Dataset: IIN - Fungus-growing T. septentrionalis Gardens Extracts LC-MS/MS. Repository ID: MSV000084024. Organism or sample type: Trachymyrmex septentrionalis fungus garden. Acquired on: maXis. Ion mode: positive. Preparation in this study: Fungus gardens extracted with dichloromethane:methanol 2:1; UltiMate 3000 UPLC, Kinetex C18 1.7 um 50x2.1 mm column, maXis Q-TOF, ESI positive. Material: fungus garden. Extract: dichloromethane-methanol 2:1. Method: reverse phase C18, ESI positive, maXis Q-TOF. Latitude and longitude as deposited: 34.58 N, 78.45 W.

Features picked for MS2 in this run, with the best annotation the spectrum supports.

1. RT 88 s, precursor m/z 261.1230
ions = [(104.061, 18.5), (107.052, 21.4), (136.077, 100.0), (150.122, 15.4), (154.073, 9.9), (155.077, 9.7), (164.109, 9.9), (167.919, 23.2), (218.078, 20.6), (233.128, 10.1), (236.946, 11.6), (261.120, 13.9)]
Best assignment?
Ion C14H17N2O3+, likely [M+H]+ of C14H16N2O3; structure open. (p = 0.98).
Chance of each structure for C14H16N2O3 [M+H]+: cyclo(tyrosyl-prolyl), O=C1NC(Cc2ccc(O)cc2)C(=O)N2CCCC12: 47% | something else: 53%
Annotated peaks: 261.120 C14H17N2O3+ (precursor) | 233.128 C13H17N2O2+ (CO lost) | 136.077 C8H10NO+ (C6H7NO2 lost)

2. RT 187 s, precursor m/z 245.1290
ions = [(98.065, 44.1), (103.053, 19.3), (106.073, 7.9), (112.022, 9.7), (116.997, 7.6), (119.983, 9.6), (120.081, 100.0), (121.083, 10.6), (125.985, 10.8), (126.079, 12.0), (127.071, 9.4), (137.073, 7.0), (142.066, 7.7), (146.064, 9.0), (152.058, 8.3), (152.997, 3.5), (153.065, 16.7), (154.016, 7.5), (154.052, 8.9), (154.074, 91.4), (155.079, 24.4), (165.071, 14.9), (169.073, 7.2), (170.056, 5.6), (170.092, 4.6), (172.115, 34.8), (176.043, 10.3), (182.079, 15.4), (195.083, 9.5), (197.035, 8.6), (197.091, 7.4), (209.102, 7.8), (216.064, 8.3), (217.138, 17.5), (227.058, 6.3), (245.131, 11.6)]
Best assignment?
Ion C14H17N2O2+, likely [M+H]+ of C14H16N2O2; structure open. Class: Carboxylic acids and derivatives. (p = 0.92).
Chance of each structure for C14H16N2O2 [M+H]+: cyclo(L-Phe-D-Pro), O=C1NC(Cc2ccccc2)C(=O)N2CCCC12: 24% | something else: 76%
Annotated peaks: 245.131 C14H17N2O2+ (precursor) | 165.071 C13H9+ (CH8N2O2 lost) | 153.065 C7H9N2O2+ (C7H8 lost) | 142.066 C10H8N+ (C4H9NO2 lost) | 120.081 C8H10N+ (C6H7NO2 lost) | 103.053 C8H7+ (C6H10N2O2 lost)

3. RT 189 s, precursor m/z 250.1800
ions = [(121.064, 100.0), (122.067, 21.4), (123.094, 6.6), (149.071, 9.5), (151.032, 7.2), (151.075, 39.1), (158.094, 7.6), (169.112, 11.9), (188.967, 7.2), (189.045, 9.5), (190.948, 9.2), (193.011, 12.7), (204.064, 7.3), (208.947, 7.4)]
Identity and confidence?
The ion is C15H24NO2+. (p = 0.98).
Annotated peaks: 151.075 C9H11O2+ (C6H13N lost) | 121.064 C8H9O+ (C7H15NO lost)
